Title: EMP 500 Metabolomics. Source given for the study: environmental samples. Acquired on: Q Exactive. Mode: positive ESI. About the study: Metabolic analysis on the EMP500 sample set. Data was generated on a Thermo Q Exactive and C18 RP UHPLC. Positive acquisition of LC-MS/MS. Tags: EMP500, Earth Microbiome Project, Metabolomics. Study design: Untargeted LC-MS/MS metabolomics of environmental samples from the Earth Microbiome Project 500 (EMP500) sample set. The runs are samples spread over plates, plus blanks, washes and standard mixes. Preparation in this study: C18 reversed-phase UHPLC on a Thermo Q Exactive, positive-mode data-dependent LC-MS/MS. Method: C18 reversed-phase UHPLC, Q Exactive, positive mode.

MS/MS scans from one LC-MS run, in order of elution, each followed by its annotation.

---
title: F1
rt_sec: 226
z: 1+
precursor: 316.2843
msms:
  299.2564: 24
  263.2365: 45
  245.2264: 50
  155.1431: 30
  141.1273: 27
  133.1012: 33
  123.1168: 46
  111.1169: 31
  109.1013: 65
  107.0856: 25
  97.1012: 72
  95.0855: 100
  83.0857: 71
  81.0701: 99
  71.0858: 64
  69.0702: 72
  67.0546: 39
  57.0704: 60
The ion is C18H38NO3+. Estimated probability 1.00.
Peaks: 57.0704 C4H9+ | 67.0546 C5H7+ | 69.0702 C5H9+ | 71.0858 C5H11+ | 81.0701 C6H9+ | 83.0857 C6H11+ | 95.0855 C7H11+ | 97.1012 C7H13+ | 107.0856 C8H11+ | 109.1013 C8H13+ | 111.1169 C8H15+ | 123.1168 C9H15+ (C9H23NO3 lost) | 133.1012 C10H13+ (C8H25NO3 lost) | 141.1273 C9H17O+ (C9H21NO2 lost) | 155.1431 C10H19O+ (C8H19NO2 lost) | 245.2264 C18H29+ (H9NO3 lost) | 263.2365 C18H31O+ (2 H2O + NH3 lost)

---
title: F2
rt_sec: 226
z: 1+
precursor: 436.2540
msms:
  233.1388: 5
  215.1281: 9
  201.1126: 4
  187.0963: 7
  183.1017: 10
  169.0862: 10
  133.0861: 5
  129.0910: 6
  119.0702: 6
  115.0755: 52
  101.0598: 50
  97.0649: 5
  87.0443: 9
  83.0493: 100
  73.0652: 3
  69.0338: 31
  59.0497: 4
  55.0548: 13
Likely formula C20H34O9 ([M+NH4]+, ion C20H38NO9+). Estimated probability 0.99.
Peaks: 55.0548 C4H7+ | 59.0497 C3H7O+ | 69.0338 C4H5O+ | 83.0493 C5H7O+ | 87.0443 C4H7O2+ | 97.0649 C6H9O+ | 101.0598 C5H9O2+ | 115.0755 C6H11O2+ | 119.0702 C5H11O3+ | 129.0910 C7H13O2+ | 133.0861 C6H13O3+ | 169.0862 C9H13O3+ | 183.1017 C10H15O3+ | 187.0963 C9H15O4+ | 201.1126 C10H17O4+ | 215.1281 C11H19O4+ | 233.1388 C11H21O5+

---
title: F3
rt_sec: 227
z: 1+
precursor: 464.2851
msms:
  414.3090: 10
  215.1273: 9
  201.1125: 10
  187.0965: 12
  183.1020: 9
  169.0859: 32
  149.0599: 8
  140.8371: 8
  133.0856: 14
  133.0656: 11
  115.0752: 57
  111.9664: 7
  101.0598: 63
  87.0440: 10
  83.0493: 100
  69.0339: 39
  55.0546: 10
Likely formula C22H38O9 ([M+NH4]+, ion C22H42NO9+). Estimated probability 0.95.
Peaks: 55.0546 C4H7+ | 69.0339 C4H5O+ | 83.0493 C5H7O+ | 87.0440 C4H7O2+ | 101.0598 C5H9O2+ | 115.0752 C6H11O2+ | 133.0656 C9H9O+ | 133.0856 C6H13O3+ | 149.0599 C9H9O2+ | 169.0859 C9H13O3+ | 183.1020 C10H15O3+ | 187.0965 C9H15O4+ | 201.1125 C10H17O4+ | 215.1273 C11H19O4+

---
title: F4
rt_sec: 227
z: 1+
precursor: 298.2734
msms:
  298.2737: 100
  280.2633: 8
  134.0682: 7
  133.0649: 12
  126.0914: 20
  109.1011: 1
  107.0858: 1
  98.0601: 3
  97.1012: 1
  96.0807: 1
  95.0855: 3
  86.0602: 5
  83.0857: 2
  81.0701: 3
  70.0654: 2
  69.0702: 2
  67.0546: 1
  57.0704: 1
The ion is C18H36NO2+. Estimated probability 0.97.
Peaks: 57.0704 C4H9+ | 67.0546 C5H7+ | 69.0702 C5H9+ | 70.0654 C4H8N+ | 81.0701 C6H9+ | 83.0857 C6H11+ | 86.0602 C4H8NO+ | 95.0855 C7H11+ | 96.0807 C6H10N+ | 97.1012 C7H13+ | 98.0601 C5H8NO+ | 107.0858 C8H11+ (C10H25NO2 lost) | 109.1011 C8H13+ (C10H23NO2 lost) | 126.0914 C7H12NO+ (C11H24O lost) | 280.2633 C18H34NO+ (H2O lost) | 298.2737 precursor

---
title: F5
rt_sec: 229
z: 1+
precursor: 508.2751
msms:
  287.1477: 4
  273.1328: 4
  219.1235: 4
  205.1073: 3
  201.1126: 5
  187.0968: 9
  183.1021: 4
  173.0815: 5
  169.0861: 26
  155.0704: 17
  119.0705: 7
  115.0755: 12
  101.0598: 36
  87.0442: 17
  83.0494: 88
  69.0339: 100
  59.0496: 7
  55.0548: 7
Likely formula C23H38O11 ([M+NH4]+, ion C23H42NO11+). Likely class: Carboxylic acids and derivatives. Estimated probability 0.98.
Peaks: 55.0548 C4H7+ | 59.0496 C3H7O+ | 69.0339 C4H5O+ | 83.0494 C5H7O+ | 87.0442 C4H7O2+ | 101.0598 C5H9O2+ | 115.0755 C6H11O2+ | 119.0705 C5H11O3+ | 155.0704 C8H11O3+ | 169.0861 C9H13O3+ | 173.0815 C8H13O4+ | 183.1021 C10H15O3+ | 187.0968 C9H15O4+ | 201.1126 C10H17O4+ | 219.1235 C10H19O5+

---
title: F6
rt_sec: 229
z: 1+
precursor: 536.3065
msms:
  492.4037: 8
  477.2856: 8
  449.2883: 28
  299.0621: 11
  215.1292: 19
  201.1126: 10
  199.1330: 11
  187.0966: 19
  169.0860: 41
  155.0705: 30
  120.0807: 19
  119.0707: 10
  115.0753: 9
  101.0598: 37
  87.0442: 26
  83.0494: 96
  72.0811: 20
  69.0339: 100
Likely formula C25H42O11 ([M+NH4]+, ion C25H46NO11+). Likely class: Carboxylic acids and derivatives. Estimated probability 0.94.
Peaks: 69.0339 C4H5O+ | 83.0494 C5H7O+ | 87.0442 C4H7O2+ | 101.0598 C5H9O2+ | 115.0753 C6H11O2+ | 119.0707 C5H11O3+ | 155.0705 C8H11O3+ | 169.0860 C9H13O3+ | 187.0966 C9H15O4+ | 199.1330 C11H19O3+ | 201.1126 C10H17O4+ | 299.0621 C9H15O11+

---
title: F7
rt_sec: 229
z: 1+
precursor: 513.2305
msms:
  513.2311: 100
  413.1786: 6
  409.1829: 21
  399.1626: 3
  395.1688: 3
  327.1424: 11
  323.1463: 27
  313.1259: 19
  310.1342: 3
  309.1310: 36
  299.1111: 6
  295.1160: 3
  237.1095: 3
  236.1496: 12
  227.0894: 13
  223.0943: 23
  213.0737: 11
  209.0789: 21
Likely formula C23H38O11 ([M+Na]+, ion C23H38NaO11+). Estimated probability 0.94.
Peaks: 209.0789 C9H14NaO4+ | 213.0737 C8H14NaO5+ | 223.0943 C10H16NaO4+ | 227.0894 C9H16NaO5+ | 237.1095 C11H18NaO4+ | 295.1160 C13H20NaO6+ | 299.1111 C12H20NaO7+ | 309.1310 C14H22NaO6+ | 313.1259 C13H22NaO7+ | 323.1463 C15H24NaO6+ (C8H14O5 lost) | 399.1626 C17H28NaO9+ (C6H10O2 lost) | 409.1829 C19H30NaO8+ (C4H8O3 lost) | 413.1786 C18H30NaO9+ (C5H8O2 lost) | 513.2311 precursor

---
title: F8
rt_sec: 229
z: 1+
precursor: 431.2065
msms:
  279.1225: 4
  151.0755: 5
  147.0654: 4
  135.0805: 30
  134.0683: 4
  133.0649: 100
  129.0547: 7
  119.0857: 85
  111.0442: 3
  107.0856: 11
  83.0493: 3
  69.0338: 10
Best ion formula, uncertain: C24H31O7+. Estimated probability 0.58.
Peaks: 69.0338 C4H5O+ | 107.0856 C8H11+ | 119.0857 C9H11+ | 129.0547 C6H9O3+ | 133.0649 C9H9O+ | 135.0805 C9H11O+ | 151.0755 C9H11O2+

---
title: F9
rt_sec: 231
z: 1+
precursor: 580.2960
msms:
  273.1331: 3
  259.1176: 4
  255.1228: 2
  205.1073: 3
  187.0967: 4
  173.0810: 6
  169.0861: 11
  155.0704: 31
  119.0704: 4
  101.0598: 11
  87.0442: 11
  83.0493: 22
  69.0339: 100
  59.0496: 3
Likely formula C26H42O13 ([M+NH4]+, ion C26H46NO13+). Estimated probability 0.97.
Peaks: 69.0339 C4H5O+ | 83.0493 C5H7O+ | 87.0442 C4H7O2+ | 101.0598 C5H9O2+ | 155.0704 C8H11O3+ | 169.0861 C9H13O3+ | 173.0810 C8H13O4+ | 259.1176 C12H19O6+

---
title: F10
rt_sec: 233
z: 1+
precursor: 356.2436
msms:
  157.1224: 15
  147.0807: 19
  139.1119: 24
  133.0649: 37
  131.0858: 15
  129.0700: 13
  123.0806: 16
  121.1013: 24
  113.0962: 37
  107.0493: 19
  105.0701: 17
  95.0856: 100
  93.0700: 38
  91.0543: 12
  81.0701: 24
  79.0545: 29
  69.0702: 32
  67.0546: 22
Likely formula C19H30O5 ([M+NH4]+, ion C19H34NO5+). Estimated probability 0.94.
Peaks: 67.0546 C5H7+ | 69.0702 C5H9+ | 79.0545 C6H7+ | 81.0701 C6H9+ | 91.0543 C7H7+ | 93.0700 C7H9+ | 95.0856 C7H11+ | 105.0701 C8H9+ | 107.0493 C7H7O+ | 113.0962 C7H13O+ | 121.1013 C9H13+ | 123.0806 C8H11O+ | 129.0700 C10H9+ | 131.0858 C10H11+ | 133.0649 C9H9O+ | 139.1119 C9H15O+ | 147.0807 C10H11O+ | 157.1224 C9H17O2+ (C10H17NO3 lost)

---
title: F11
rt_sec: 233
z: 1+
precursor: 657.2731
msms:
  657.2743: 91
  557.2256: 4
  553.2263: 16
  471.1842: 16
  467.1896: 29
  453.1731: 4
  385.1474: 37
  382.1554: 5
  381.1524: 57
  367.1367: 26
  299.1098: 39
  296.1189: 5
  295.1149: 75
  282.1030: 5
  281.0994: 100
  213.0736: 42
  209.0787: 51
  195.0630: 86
Likely formula C29H46O15 ([M+Na]+, ion C29H46NaO15+). Estimated probability 0.99.
Peaks: 195.0630 C8H12NaO4+ | 209.0787 C9H14NaO4+ | 213.0736 C8H14NaO5+ | 281.0994 C12H18NaO6+ | 295.1149 C13H20NaO6+ | 299.1098 C12H20NaO7+ | 367.1367 C16H24NaO8+ | 381.1524 C17H26NaO8+ | 385.1474 C16H26NaO9+ | 453.1731 C20H30NaO10+ | 557.2256 C26H37O13+ (C3H9NaO2 lost) | 657.2743 precursor
Chance of each structure for C29H46O15 [M+Na]+: COC(=O)CC(C)OC(=O)CC(C)OC(=O)CC(C)OC(=O)CC(C)OC(=O)CC(C)OC(=O)CC(C)OC(=O)CC(C)O (in silico) 0.18 | other 0.82

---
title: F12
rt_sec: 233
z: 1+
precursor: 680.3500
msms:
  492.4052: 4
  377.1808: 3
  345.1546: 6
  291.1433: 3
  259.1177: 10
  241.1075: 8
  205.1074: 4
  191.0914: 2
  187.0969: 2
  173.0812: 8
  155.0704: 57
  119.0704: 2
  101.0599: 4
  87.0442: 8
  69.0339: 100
Likely formula C31H50O15 ([M+NH4]+, ion C31H54NO15+). Estimated probability 0.98.
Peaks: 69.0339 C4H5O+ | 87.0442 C4H7O2+ | 155.0704 C8H11O3+ | 173.0812 C8H13O4+ | 241.1075 C12H17O5+ | 259.1177 C12H19O6+ | 345.1546 C16H25O8+
Chance of each structure for C31H50O15 [M+NH4]+: CCOC(=O)CC(C)OC(=O)CC(C)OC(=O)CC(C)OC(=O)CC(C)OC(=O)CC(C)OC(=O)CC(C)OC(=O)CC(C)OC (in silico) 0.13 | CC(O)CC(=O)OC(C)CC(=O)OC(C)CC(=O)OC(C)CC(=O)OC(C)CC(=O)OC(C)CC(=O)OC(C)CC(=O)OC(C)C (in silico) 0.10 | other 0.77

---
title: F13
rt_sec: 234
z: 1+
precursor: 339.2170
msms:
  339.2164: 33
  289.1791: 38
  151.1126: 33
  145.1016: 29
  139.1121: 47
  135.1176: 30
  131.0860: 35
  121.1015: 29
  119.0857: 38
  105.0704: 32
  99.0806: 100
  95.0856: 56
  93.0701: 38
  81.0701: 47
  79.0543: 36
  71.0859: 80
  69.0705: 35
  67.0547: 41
Best ion formula, uncertain: C19H31O5+. Estimated probability 0.78.
Peaks: 67.0547 C5H7+ | 69.0705 C5H9+ | 71.0859 C5H11+ | 79.0543 C6H7+ | 81.0701 C6H9+ | 93.0701 C7H9+ | 95.0856 C7H11+ | 99.0806 C6H11O+ | 105.0704 C8H9+ | 119.0857 C9H11+ | 121.1015 C9H13+ | 131.0860 C10H11+ | 135.1176 C10H15+ | 139.1121 C9H15O+ | 145.1016 C11H13+ (C8H18O5 lost) | 151.1126 C10H15O+ (C9H16O4 lost) | 289.1791 C18H25O3+ (CH6O2 lost) | 339.2164 precursor

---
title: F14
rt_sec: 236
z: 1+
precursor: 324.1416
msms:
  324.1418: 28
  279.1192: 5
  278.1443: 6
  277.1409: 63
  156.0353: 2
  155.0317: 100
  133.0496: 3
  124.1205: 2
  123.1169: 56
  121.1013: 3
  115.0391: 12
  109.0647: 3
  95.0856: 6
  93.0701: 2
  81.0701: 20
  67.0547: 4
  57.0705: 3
Likely formula C14H23NO6 ([M+Na]+, ion C14H23NNaO6+). Estimated probability 0.97.
Peaks: 67.0547 C5H7+ | 81.0701 C6H9+ | 95.0856 C7H11+ | 115.0391 C5H7O3+ | 123.1169 C9H15+ | 155.0317 C5H8NaO4+ (C9H15NO2 lost) | 279.1192 C13H20NaO5+ (CH3NO lost) | 324.1418 precursor

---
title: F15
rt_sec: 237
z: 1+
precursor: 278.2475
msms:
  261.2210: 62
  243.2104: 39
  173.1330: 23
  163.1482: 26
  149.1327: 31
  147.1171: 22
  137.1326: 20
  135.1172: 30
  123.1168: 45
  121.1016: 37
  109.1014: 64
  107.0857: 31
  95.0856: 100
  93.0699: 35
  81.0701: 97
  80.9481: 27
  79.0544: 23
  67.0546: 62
The ion is C18H32NO+. Estimated probability 0.96.
Peaks: 67.0546 C5H7+ | 79.0544 C6H7+ (C12H25NO lost) | 81.0701 C6H9+ (C12H23NO lost) | 93.0699 C7H9+ (C11H23NO lost) | 95.0856 C7H11+ (C11H21NO lost) | 107.0857 C8H11+ (C10H21NO lost) | 109.1014 C8H13+ (C10H19NO lost) | 121.1016 C9H13+ (C9H19NO lost) | 123.1168 C9H15+ (C9H17NO lost) | 135.1172 C10H15+ (C8H17NO lost) | 137.1326 C10H17+ (C8H15NO lost) | 147.1171 C11H15+ (C7H17NO lost) | 149.1327 C11H17+ (C7H15NO lost) | 163.1482 C12H19+ (C6H13NO lost) | 243.2104 C18H27+ (H2O + NH3 lost) | 261.2210 C18H29O+ (NH3 lost)

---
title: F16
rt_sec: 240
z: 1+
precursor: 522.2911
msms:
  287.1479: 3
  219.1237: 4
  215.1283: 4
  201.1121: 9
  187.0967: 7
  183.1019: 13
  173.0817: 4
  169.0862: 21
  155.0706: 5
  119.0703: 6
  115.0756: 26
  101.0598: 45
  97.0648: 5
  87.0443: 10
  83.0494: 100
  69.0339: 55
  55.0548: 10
Likely formula C24H40O11 ([M+NH4]+, ion C24H44NO11+). Estimated probability 0.99.
Peaks: 55.0548 C4H7+ | 69.0339 C4H5O+ | 83.0494 C5H7O+ | 87.0443 C4H7O2+ | 97.0648 C6H9O+ | 101.0598 C5H9O2+ | 115.0756 C6H11O2+ | 119.0703 C5H11O3+ | 155.0706 C8H11O3+ | 169.0862 C9H13O3+ | 173.0817 C8H13O4+ | 183.1019 C10H15O3+ | 187.0967 C9H15O4+ | 201.1121 C10H17O4+ | 215.1283 C11H19O4+

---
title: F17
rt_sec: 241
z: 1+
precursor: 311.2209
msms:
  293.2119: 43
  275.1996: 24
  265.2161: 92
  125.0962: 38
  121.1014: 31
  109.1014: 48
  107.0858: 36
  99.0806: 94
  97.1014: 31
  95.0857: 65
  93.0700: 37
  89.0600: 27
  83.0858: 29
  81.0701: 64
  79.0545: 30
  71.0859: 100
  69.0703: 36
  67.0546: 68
Level 3: related to FA 18:2;O, with +O -H2 (+13.9793 Da). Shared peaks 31, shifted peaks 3. So [M+H]+ of C18H30O4. The formula is firmer than the structure.
Peaks: 67.0546 C5H7+ | 69.0703 C5H9+ | 71.0859 C5H11+ | 79.0545 C6H7+ | 81.0701 C6H9+ | 83.0858 C6H11+ | 93.0700 C7H9+ | 95.0857 C7H11+ | 97.1014 C7H13+ | 99.0806 C6H11O+ | 107.0858 C8H11+ | 109.1014 C8H13+ | 121.1014 C9H13+ (C9H18O4 lost) | 125.0962 C8H13O+ (C10H18O3 lost) | 275.1996 C18H27O2+ (2 H2O lost) | 293.2119 C18H29O3+ (H2O lost)

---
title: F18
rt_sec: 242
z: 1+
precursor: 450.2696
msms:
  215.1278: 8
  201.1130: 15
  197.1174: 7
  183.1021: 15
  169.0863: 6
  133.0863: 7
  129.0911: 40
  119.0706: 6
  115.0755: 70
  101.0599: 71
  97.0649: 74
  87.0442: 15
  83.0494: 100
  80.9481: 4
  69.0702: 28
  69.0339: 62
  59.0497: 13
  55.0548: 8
Likely formula C21H36O9 ([M+NH4]+, ion C21H40NO9+). Estimated probability 0.98.
Peaks: 55.0548 C4H7+ | 59.0497 C3H7O+ | 69.0339 C4H5O+ | 69.0702 C5H9+ | 83.0494 C5H7O+ | 87.0442 C4H7O2+ | 97.0649 C6H9O+ | 101.0599 C5H9O2+ | 115.0755 C6H11O2+ | 119.0706 C5H11O3+ | 129.0911 C7H13O2+ | 133.0863 C6H13O3+ | 169.0863 C9H13O3+ | 183.1021 C10H15O3+ | 197.1174 C11H17O3+ | 201.1130 C10H17O4+ | 215.1278 C11H19O4+

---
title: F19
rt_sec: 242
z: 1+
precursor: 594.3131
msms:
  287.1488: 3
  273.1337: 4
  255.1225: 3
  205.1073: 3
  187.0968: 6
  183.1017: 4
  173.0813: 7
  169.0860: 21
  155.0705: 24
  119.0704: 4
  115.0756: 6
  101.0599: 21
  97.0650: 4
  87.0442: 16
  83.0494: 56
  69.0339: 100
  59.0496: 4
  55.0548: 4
Likely formula C27H44O13 ([M+NH4]+, ion C27H48NO13+). Estimated probability 0.99.
Peaks: 55.0548 C4H7+ | 69.0339 C4H5O+ | 83.0494 C5H7O+ | 87.0442 C4H7O2+ | 101.0599 C5H9O2+ | 115.0756 C6H11O2+ | 155.0705 C8H11O3+ | 169.0860 C9H13O3+ | 173.0813 C8H13O4+ | 187.0968 C9H15O4+

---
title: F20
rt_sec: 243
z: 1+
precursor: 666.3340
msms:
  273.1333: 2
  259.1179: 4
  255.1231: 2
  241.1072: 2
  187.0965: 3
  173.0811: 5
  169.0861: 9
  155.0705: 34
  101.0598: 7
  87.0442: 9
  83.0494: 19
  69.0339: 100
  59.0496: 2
Likely formula C30H48O15 ([M+NH4]+, ion C30H52NO15+). Estimated probability 0.99.
Peaks: 69.0339 C4H5O+ | 83.0494 C5H7O+ | 87.0442 C4H7O2+ | 101.0598 C5H9O2+ | 155.0705 C8H11O3+ | 169.0861 C9H13O3+ | 173.0811 C8H13O4+
